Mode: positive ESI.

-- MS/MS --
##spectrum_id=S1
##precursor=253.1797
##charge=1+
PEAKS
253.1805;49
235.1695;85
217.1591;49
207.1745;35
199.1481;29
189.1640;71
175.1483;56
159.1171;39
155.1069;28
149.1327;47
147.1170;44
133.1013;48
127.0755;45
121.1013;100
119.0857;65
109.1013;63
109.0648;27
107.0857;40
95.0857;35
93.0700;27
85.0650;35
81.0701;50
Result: Ion C15H25O3+, likely [M+H]+ of C15H24O3; structure open. RT 9.1 min.
Peak assignments: 81.0701 C6H9+; 85.0650 C5H9O+; 93.0700 C7H9+; 95.0857 C7H11+; 107.0857 C8H11+; 109.0648 C7H9O+; 109.1013 C8H13+; 119.0857 C9H11+; 121.1013 C9H13+; 127.0755 C7H11O2+; 133.1013 C10H13+; 147.1170 C11H15+; 149.1327 C11H17+; 155.1069 C9H15O2+; 159.1171 C12H15+; 175.1483 C13H19+; 189.1640 C14H21+; 199.1481 C15H19+; 207.1745 C14H23O+; 217.1591 C15H21O+; 235.1695 C15H23O2+; 253.1805 precursor

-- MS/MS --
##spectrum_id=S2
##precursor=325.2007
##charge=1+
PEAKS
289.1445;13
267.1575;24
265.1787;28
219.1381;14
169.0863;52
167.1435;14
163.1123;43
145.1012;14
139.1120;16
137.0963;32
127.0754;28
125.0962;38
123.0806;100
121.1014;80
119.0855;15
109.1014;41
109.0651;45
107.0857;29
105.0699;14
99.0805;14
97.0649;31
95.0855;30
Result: The ion is C18H29O5+. RT 9.0 min.
Peak assignments: 95.0855 C7H11+; 97.0649 C6H9O+; 99.0805 C6H11O+; 105.0699 C8H9+; 107.0857 C8H11+; 109.0651 C7H9O+; 109.1014 C8H13+; 119.0855 C9H11+; 121.1014 C9H13+; 123.0806 C8H11O+; 125.0962 C8H13O+; 127.0754 C7H11O2+; 137.0963 C9H13O+; 139.1120 C9H15O+; 145.1012 C11H13+; 163.1123 C11H15O+; 167.1435 C11H19O+; 169.0863 C9H13O3+; 219.1381 C14H19O2+

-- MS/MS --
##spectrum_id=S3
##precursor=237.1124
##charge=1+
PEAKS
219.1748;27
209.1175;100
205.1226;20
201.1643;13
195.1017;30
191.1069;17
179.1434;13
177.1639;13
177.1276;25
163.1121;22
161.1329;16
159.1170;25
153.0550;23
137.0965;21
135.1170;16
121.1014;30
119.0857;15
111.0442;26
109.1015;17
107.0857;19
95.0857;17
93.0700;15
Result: The ion is C13H17O4+. RT 9.3 min.
Peak assignments: 93.0700 C7H9+; 95.0857 C7H11+; 107.0857 C8H11+; 109.1015 C8H13+; 111.0442 C6H7O2+; 119.0857 C9H11+; 121.1014 C9H13+; 135.1170 C10H15+; 137.0965 C9H13O+; 153.0550 C8H9O3+; 159.1170 C12H15+; 163.1121 C11H15O+; 191.1069 C12H15O2+; 195.1017 C11H15O3+; 209.1175 C12H17O3+

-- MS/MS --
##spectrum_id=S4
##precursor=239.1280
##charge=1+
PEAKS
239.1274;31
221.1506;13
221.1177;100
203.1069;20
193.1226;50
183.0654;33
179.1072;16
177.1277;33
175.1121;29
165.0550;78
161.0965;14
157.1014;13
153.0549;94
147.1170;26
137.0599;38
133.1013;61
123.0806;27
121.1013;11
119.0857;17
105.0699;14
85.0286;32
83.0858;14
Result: The ion is C13H19O4+. RT 8.8 min.
Peak assignments: 83.0858 C6H11+; 85.0286 C4H5O2+; 105.0699 C8H9+; 119.0857 C9H11+; 121.1013 C9H13+; 123.0806 C8H11O+; 133.1013 C10H13+; 137.0599 C8H9O2+; 147.1170 C11H15+; 153.0549 C8H9O3+; 157.1014 C12H13+; 161.0965 C11H13O+; 165.0550 C9H9O3+; 175.1121 C12H15O+; 177.1277 C12H17O+; 179.1072 C11H15O2+; 183.0654 C9H11O4+; 193.1226 C12H17O2+; 203.1069 C13H15O2+; 221.1177 C13H17O3+; 239.1274 precursor

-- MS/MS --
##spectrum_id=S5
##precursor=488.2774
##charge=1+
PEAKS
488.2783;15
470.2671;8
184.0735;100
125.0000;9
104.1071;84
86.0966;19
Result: Level 3: LPC 16:4 | C24H42NO7P | [M+H]+. RT 8.7 min.
Peak assignments: 86.0966 C5H12N+; 104.1071 C5H14NO+; 125.0000 C2H6O4P+; 184.0735 C5H15NO4P+; 470.2671 C24H41NO6P+; 488.2783 precursor

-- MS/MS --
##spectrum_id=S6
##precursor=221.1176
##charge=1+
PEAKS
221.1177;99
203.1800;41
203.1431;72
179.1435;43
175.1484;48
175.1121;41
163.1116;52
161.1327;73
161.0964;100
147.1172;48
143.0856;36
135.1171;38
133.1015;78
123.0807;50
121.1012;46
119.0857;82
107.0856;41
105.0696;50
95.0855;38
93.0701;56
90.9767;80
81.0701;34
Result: The ion is C13H17O3+. May be an in-source fragment of S4. RT 8.8 min.
Peak assignments: 81.0701 C6H9+; 93.0701 C7H9+; 95.0855 C7H11+; 105.0696 C8H9+; 107.0856 C8H11+; 119.0857 C9H11+; 121.1012 C9H13+; 123.0807 C8H11O+; 133.1015 C10H13+; 135.1171 C10H15+; 143.0856 C11H11+; 147.1172 C11H15+; 161.0964 C11H13O+; 163.1116 C11H15O+; 175.1121 C12H15O+; 221.1177 precursor

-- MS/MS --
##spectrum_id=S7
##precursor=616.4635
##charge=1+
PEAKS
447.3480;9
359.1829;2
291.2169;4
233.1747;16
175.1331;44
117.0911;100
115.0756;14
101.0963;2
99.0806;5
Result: PPG (10), CC(O)COC(C)COC(C)COC(C)COC(C)COC(C)COC(C)COC(C)COC(C)COC(C)CO or a close isomer (C30H62O11, [M+NH4]+). Likely class: Organooxygen compounds. RT 9.1 min.
Peak assignments: 99.0806 C6H11O+; 115.0756 C6H11O2+; 117.0911 C6H13O2+; 175.1331 C9H19O3+; 233.1747 C12H25O4+
Structure candidates for C30H62O11 [M+NH4]+, most likely first: PPG (10), CC(O)COC(C)COC(C)COC(C)COC(C)COC(C)COC(C)COC(C)COC(C)COC(C)CO: 48%; CC(O)COC(C)COC(C)COC(C)COC(C)COCC(C)OCC(C)OCC(C)OCC(C)OCC(C)O: 10%; other: 42%

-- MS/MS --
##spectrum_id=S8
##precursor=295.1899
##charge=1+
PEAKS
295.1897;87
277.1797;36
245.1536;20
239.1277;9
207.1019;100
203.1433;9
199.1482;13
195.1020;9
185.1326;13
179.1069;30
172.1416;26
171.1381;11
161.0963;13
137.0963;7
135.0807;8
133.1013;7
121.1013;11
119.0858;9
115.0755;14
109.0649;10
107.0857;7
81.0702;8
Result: Ion formula probably C17H27O4+. RT 8.7 min.
Peak assignments: 81.0702 C6H9+; 107.0857 C8H11+; 109.0649 C7H9O+; 115.0755 C6H11O2+; 119.0858 C9H11+; 121.1013 C9H13+; 133.1013 C10H13+; 135.0807 C9H11O+; 137.0963 C9H13O+; 161.0963 C11H13O+; 171.1381 C10H19O2+; 179.1069 C11H15O2+; 185.1326 C14H17+; 195.1020 C11H15O3+; 199.1482 C15H19+; 203.1433 C14H19O+; 207.1019 C12H15O3+; 239.1277 C13H19O4+; 245.1536 C16H21O2+; 277.1797 C17H25O3+; 295.1897 precursor

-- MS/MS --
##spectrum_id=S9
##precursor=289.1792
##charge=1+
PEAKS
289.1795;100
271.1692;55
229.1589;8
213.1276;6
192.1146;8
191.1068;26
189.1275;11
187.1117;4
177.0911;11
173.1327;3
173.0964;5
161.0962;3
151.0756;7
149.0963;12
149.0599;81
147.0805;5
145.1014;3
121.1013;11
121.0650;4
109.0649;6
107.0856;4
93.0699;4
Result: The ion is C18H25O3+. RT 9.0 min.
Peak assignments: 93.0699 C7H9+; 107.0856 C8H11+; 109.0649 C7H9O+; 121.0650 C8H9O+; 121.1013 C9H13+; 147.0805 C10H11O+; 149.0599 C9H9O2+; 149.0963 C10H13O+; 151.0756 C9H11O2+; 173.0964 C12H13O+; 177.0911 C11H13O2+; 187.1117 C13H15O+; 189.1275 C13H17O+; 191.1068 C12H15O2+; 213.1276 C15H17O+; 229.1589 C16H21O+; 271.1692 C18H23O2+; 289.1795 precursor

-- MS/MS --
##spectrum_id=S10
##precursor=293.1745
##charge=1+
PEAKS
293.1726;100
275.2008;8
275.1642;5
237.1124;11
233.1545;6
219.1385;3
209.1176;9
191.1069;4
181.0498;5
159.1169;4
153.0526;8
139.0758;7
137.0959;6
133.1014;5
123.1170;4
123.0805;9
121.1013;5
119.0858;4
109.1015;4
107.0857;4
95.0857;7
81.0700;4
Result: Not annotated. RT 9.3 min.

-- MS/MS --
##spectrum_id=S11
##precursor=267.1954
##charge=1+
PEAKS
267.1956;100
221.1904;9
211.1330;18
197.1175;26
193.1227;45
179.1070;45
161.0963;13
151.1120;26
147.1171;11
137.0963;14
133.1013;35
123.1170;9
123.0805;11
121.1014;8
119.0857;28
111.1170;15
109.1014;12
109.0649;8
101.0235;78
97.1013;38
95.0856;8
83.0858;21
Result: The ion is C16H27O3+. RT 8.8 min.
Peak assignments: 83.0858 C6H11+; 95.0856 C7H11+; 97.1013 C7H13+; 101.0235 C4H5O3+; 109.0649 C7H9O+; 109.1014 C8H13+; 111.1170 C8H15+; 119.0857 C9H11+; 121.1014 C9H13+; 123.0805 C8H11O+; 123.1170 C9H15+; 133.1013 C10H13+; 137.0963 C9H13O+; 147.1171 C11H15+; 151.1120 C10H15O+; 179.1070 C11H15O2+; 193.1227 C12H17O2+; 197.1175 C11H17O3+; 211.1330 C12H19O3+; 221.1904 C15H25O+; 267.1956 precursor

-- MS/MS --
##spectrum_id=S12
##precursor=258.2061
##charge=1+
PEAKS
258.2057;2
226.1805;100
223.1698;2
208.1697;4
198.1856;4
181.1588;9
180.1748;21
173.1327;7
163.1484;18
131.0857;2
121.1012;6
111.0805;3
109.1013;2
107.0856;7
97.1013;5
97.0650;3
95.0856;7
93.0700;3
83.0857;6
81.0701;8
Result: The ion is C14H28NO3+. Likely class: Fatty Acyls. RT 9.1 min.
Peak assignments: 81.0701 C6H9+; 83.0857 C6H11+; 95.0856 C7H11+; 97.1013 C7H13+; 107.0856 C8H11+; 121.1012 C9H13+; 163.1484 C12H19+; 173.1327 C13H17+; 180.1748 C12H22N+; 181.1588 C12H21O+; 226.1805 C13H24NO2+; 258.2057 precursor

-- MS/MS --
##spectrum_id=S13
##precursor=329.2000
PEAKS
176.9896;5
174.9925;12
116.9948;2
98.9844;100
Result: Not annotated. RT 9.4 min.

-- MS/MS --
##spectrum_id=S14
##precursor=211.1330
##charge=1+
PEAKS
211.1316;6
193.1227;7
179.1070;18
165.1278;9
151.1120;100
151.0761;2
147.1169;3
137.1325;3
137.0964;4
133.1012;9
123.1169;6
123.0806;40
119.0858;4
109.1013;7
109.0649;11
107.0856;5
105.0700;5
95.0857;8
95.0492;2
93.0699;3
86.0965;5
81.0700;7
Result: Ion C12H19O3+, likely [M+H]+ of C12H18O3; structure open. RT 8.7 min.
Peak assignments: 81.0700 C6H9+; 95.0857 C7H11+; 105.0700 C8H9+; 107.0856 C8H11+; 109.0649 C7H9O+; 109.1013 C8H13+; 123.0806 C8H11O+; 123.1169 C9H15+; 133.1012 C10H13+; 151.1120 C10H15O+; 165.1278 C11H17O+; 179.1070 C11H15O2+; 193.1227 C12H17O2+; 211.1316 precursor
Structure candidates for C12H18O3 [M+H]+, most likely first: Jasmonic acid, CCC=CCC1C(=O)CCC1CC(=O)O: 18%; CCCc1oc(CCC(=O)O)c(C)c1C (in silico): 9%; other: 73%

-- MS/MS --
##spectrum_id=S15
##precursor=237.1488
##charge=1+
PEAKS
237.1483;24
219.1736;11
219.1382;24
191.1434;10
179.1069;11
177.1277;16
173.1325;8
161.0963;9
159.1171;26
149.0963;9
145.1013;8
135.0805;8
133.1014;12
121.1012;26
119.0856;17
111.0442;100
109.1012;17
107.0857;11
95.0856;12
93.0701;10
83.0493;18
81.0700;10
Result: Ion C14H21O3+, likely [M+H]+ of C14H20O3; structure open. RT 8.6 min.
Peak assignments: 81.0700 C6H9+; 83.0493 C5H7O+; 93.0701 C7H9+; 95.0856 C7H11+; 107.0857 C8H11+; 109.1012 C8H13+; 111.0442 C6H7O2+; 119.0856 C9H11+; 121.1012 C9H13+; 133.1014 C10H13+; 135.0805 C9H11O+; 145.1013 C11H13+; 149.0963 C10H13O+; 159.1171 C12H15+; 161.0963 C11H13O+; 173.1325 C13H17+; 177.1277 C12H17O+; 179.1069 C11H15O2+; 191.1434 C13H19O+; 219.1382 C14H19O2+; 237.1483 precursor

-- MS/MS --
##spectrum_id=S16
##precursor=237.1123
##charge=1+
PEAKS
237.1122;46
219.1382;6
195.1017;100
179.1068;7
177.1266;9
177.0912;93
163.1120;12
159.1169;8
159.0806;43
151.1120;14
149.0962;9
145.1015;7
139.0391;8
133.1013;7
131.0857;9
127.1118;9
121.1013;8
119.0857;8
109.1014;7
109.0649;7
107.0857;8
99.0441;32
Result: Ion C13H17O4+, likely [M+H]+ of C13H16O4; structure open. RT 8.9 min.
Peak assignments: 99.0441 C5H7O2+; 107.0857 C8H11+; 109.0649 C7H9O+; 109.1014 C8H13+; 119.0857 C9H11+; 121.1013 C9H13+; 131.0857 C10H11+; 133.1013 C10H13+; 139.0391 C7H7O3+; 145.1015 C11H13+; 149.0962 C10H13O+; 151.1120 C10H15O+; 159.0806 C11H11O+; 159.1169 C12H15+; 163.1120 C11H15O+; 177.0912 C11H13O2+; 179.1068 C11H15O2+; 195.1017 C11H15O3+; 237.1122 precursor

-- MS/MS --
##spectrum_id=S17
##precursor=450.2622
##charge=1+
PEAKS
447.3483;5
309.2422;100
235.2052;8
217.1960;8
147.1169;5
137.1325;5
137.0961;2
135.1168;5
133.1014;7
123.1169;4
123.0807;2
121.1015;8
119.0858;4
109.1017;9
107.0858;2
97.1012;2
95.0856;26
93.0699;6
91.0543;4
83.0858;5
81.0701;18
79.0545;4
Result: LPE 16:2, C21H40NO7P, [M+H]+; lysophosphatidylethanolamine by its class-specific fragments. RT 9.5 min.
Peak assignments: 79.0545 C6H7+; 81.0701 C6H9+; 83.0858 C6H11+; 93.0699 C7H9+; 95.0856 C7H11+; 109.1017 C8H13+; 119.0858 C9H11+; 121.1015 C9H13+; 123.1169 C9H15+; 133.1014 C10H13+; 135.1168 C10H15+; 137.1325 C10H17+; 147.1169 C11H15+; 217.1960 C16H25+; 235.2052 C16H27O+; 309.2422 C19H33O3+

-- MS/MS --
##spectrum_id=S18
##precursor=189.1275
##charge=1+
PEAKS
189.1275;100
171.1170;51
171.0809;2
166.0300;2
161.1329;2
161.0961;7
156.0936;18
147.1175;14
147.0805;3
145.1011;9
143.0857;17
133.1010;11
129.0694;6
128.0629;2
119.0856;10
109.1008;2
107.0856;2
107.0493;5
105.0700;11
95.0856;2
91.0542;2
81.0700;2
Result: The ion is C13H17O+. RT 8.7 min.
Peak assignments: 105.0700 C8H9+; 107.0493 C7H7O+; 119.0856 C9H11+; 129.0694 C10H9+; 133.1010 C10H13+; 143.0857 C11H11+; 145.1011 C11H13+; 147.0805 C10H11O+; 147.1175 C11H15+; 156.0936 C12H12+•; 161.0961 C11H13O+; 171.1170 C13H15+; 189.1275 precursor

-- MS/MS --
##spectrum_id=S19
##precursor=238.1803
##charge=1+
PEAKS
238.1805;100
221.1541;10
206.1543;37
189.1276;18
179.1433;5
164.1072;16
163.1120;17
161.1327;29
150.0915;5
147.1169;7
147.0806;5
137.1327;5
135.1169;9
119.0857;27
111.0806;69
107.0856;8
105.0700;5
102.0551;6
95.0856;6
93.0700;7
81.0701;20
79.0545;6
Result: The ion is C14H24NO2+. RT 8.5 min.
Peak assignments: 79.0545 C6H7+; 81.0701 C6H9+; 93.0700 C7H9+; 95.0856 C7H11+; 102.0551 C4H8NO2+; 105.0700 C8H9+; 107.0856 C8H11+; 111.0806 C7H11O+; 119.0857 C9H11+; 135.1169 C10H15+; 137.1327 C10H17+; 147.1169 C11H15+; 150.0915 C9H12NO+; 161.1327 C12H17+; 163.1120 C11H15O+; 164.1072 C10H14NO+; 179.1433 C12H19O+; 189.1276 C13H17O+; 206.1543 C13H20NO+; 221.1541 C14H21O2+; 238.1805 precursor

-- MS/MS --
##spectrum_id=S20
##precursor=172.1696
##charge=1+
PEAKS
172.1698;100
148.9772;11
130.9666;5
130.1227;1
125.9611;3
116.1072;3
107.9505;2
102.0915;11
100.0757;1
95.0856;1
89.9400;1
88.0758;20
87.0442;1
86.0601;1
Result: Ion C10H22NO+, likely [M+H]+ of C10H21NO; structure open. RT 9.0 min.
Peak assignments: 88.0758 C4H10NO+; 100.0757 C5H10NO+; 102.0915 C5H12NO+; 116.1072 C6H14NO+; 172.1698 precursor
Structure candidates for C10H21NO [M+H]+, most likely first: Decanamide, CCCCCCCCCC(N)=O: 12%; N,N-Dimethyloctanamide, CCCCCCCC(=O)N(C)C: 7%; other: 81%

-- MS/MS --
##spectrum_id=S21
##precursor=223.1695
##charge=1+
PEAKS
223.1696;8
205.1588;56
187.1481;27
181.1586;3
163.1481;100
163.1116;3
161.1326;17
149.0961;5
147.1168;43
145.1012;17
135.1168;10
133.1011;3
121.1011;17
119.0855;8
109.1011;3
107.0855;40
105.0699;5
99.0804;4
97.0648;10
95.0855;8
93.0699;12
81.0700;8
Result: The ion is C14H23O2+. RT 9.6 min.
Peak assignments: 81.0700 C6H9+; 93.0699 C7H9+; 95.0855 C7H11+; 97.0648 C6H9O+; 105.0699 C8H9+; 107.0855 C8H11+; 119.0855 C9H11+; 121.1011 C9H13+; 135.1168 C10H15+; 145.1012 C11H13+; 147.1168 C11H15+; 149.0961 C10H13O+; 161.1326 C12H17+; 163.1481 C12H19+; 187.1481 C14H19+; 205.1588 C14H21O+; 223.1696 precursor

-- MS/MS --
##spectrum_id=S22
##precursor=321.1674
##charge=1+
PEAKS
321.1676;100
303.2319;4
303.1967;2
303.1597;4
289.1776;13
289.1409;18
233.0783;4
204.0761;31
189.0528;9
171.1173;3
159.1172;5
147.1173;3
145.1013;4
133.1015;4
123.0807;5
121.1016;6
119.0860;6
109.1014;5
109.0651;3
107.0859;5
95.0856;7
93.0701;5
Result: Ion C16H26NaO5+, likely [M+Na]+ of C16H26O5; structure open. RT 9.0 min.
Peak assignments: 93.0701 C7H9+; 95.0856 C7H11+; 107.0859 C8H11+; 109.0651 C7H9O+; 109.1014 C8H13+; 119.0860 C9H11+; 121.1016 C9H13+; 123.0807 C8H11O+; 133.1015 C10H13+; 145.1013 C11H13+; 147.1173 C11H15+; 159.1172 C12H15+; 171.1173 C13H15+; 189.0528 C9H10NaO3+; 204.0761 C10H13NaO3+•; 233.0783 C11H14NaO4+; 289.1409 C15H22NaO4+; 321.1676 precursor

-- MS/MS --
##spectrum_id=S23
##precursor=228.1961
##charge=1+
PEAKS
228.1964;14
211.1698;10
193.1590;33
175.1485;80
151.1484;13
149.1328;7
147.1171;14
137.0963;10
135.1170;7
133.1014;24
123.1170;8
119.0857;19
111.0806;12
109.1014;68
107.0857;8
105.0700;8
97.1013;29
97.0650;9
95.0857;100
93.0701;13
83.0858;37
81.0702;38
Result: The ion is C13H26NO2+. Likely class: Fatty Acyls. RT 9.3 min.
Peak assignments: 81.0702 C6H9+; 83.0858 C6H11+; 93.0701 C7H9+; 95.0857 C7H11+; 97.0650 C6H9O+; 97.1013 C7H13+; 105.0700 C8H9+; 107.0857 C8H11+; 109.1014 C8H13+; 111.0806 C7H11O+; 119.0857 C9H11+; 123.1170 C9H15+; 133.1014 C10H13+; 135.1170 C10H15+; 147.1171 C11H15+; 149.1328 C11H17+; 151.1484 C11H19+; 175.1485 C13H19+; 193.1590 C13H21O+; 211.1698 C13H23O2+; 228.1964 precursor

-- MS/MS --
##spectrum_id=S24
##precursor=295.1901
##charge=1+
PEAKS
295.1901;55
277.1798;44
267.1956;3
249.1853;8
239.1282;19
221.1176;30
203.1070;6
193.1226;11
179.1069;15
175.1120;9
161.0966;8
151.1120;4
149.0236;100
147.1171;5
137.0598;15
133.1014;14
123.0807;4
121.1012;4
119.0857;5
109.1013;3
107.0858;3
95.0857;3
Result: The ion is C17H27O4+. RT 9.2 min.
Peak assignments: 119.0857 C9H11+; 133.1014 C10H13+; 137.0598 C8H9O2+; 147.1171 C11H15+; 149.0236 C8H5O3+; 161.0966 C11H13O+; 175.1120 C12H15O+; 179.1069 C11H15O2+; 193.1226 C12H17O2+; 221.1176 C13H17O3+; 239.1282 C13H19O4+; 249.1853 C16H25O2+; 277.1798 C17H25O3+; 295.1901 precursor

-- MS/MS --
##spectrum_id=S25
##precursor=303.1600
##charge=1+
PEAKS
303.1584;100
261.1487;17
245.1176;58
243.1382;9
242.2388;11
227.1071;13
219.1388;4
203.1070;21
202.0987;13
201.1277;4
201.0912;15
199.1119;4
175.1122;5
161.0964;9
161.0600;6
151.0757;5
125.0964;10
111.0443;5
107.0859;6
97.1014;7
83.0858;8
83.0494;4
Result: The ion is C18H23O4+. RT 8.8 min.
Peak assignments: 83.0494 C5H7O+; 83.0858 C6H11+; 97.1014 C7H13+; 107.0859 C8H11+; 111.0443 C6H7O2+; 125.0964 C8H13O+; 151.0757 C9H11O2+; 161.0600 C10H9O2+; 161.0964 C11H13O+; 175.1122 C12H15O+; 199.1119 C14H15O+; 201.0912 C13H13O2+; 201.1277 C14H17O+; 202.0987 C13H14O2+•; 203.1070 C13H15O2+; 219.1388 C14H19O2+; 227.1071 C15H15O2+; 243.1382 C16H19O2+; 245.1176 C15H17O3+; 261.1487 C16H21O3+; 303.1584 precursor

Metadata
Source: Pseudo-nitzschia delicatissima
MS platform: Q-Exactive
Material: culture dissolved organic matter
Extract: filtered (DOM)
Study: Pseudonitzschia Metabolomes
